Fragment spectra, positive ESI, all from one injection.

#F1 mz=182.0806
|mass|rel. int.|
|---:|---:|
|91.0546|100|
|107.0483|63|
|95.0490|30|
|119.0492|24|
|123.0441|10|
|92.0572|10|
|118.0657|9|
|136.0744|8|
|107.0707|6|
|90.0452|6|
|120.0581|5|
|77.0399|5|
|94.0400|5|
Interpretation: Ion formula C9H12NO3+; adduct and structure open. Class: Carboxylic acids and derivatives. (p = 1.00). RT 0.4 min.
Assigned peaks: 91.0546 C7H7+ loss of C2H5NO3 | 95.0490 C6H7O+ loss of C3H5NO2 | 107.0483 C7H7O+ loss of C2H5NO2 | 118.0657 C8H8N+ loss of CH2O2 + H2O | 119.0492 C8H7O+ loss of CH5NO2 | 123.0441 C7H7O2+ loss of C2H5NO

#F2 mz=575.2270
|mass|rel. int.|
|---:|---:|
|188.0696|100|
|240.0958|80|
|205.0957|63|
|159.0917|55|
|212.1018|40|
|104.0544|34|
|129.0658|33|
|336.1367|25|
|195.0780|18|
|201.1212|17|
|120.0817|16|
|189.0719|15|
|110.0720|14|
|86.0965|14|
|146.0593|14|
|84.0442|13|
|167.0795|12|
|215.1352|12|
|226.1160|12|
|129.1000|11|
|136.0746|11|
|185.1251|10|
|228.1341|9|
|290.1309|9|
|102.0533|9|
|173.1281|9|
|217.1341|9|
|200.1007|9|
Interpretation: Ion C26H35N6O7S+, likely [M+H]+ of C26H34N6O7S; structure open. Class: Polypeptides. (p = 0.96). RT 3.9 min.
Possible structures for C26H34N6O7S [M+H]+ (probability): CSCCC(NC(=O)C(CCC(N)=O)NC(=O)C1CCC(=O)N1)C(=O)NC(Cc1c[nH]c2ccccc12)C(=O)O (in silico) 0.22 | something else 0.78
Assigned peaks: 84.0442 C4H6NO+ | 86.0965 C5H12N+ | 110.0720 C5H8N3+ | 120.0817 C8H10N+ | 129.0658 C5H9N2O2+ | 136.0746 C6H8N4+• | 146.0593 C9H8NO+ | 159.0917 C10H11N2+ | 173.1281 C8H17N2O2+ | 188.0696 C11H10NO2+ | 205.0957 C9H11N5O+• | 212.1018 C7H12N6O2+• | 217.1341 C13H17N2O+ | 228.1341 C10H18N3O3+ | 336.1367 C16H22N3O3S+

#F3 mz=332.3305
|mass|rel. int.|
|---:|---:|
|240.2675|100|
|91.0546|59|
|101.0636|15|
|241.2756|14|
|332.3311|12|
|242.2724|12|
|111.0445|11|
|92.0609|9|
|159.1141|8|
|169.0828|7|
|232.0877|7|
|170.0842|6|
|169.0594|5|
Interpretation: [M]+ of C23H42N: Benzyl-dimethyl-tetradecylammonium, CCCCCCCCCCCCCC[N+](C)(C)Cc1ccccc1, or an isomer much like it. Class: Benzene and substituted derivatives. (p = 0.91). RT 7.8 min.
Possible structures for C23H42N [M]+ (probability): Benzyl-dimethyl-tetradecylammonium, CCCCCCCCCCCCCC[N+](C)(C)Cc1ccccc1 0.91 | something else 0.09
Assigned peaks: 91.0546 C7H7+ | 240.2675 C16H34N+ loss of C7H8 | 332.3311 C23H42N+ (precursor)

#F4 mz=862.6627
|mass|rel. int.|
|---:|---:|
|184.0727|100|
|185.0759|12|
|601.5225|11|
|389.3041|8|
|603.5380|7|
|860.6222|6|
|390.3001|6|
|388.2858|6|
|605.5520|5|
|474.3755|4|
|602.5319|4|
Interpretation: Level 4: C51H93NO7P+. RT 9.0 min.
Assigned peaks: 184.0727 C5H15NO4P+ | 388.2858 C24H38NO3+ | 389.3041 C25H41O3+ | 390.3001 C24H40NO3+

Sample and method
Species: Homo sapiens
Mass spectrometer: maXis
Study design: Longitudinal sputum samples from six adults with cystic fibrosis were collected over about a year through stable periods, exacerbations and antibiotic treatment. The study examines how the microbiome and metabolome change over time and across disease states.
Sample metadata: material: sputum; clinical group: cystic fibrosis; method: Bruker maXis Impact II, C18 reversed-phase LC-MS/MS; extract: ethyl acetate and methanol
Title: Longitudinal CF Sputum Samples
Tags: Cystic Fibrosis
Accession: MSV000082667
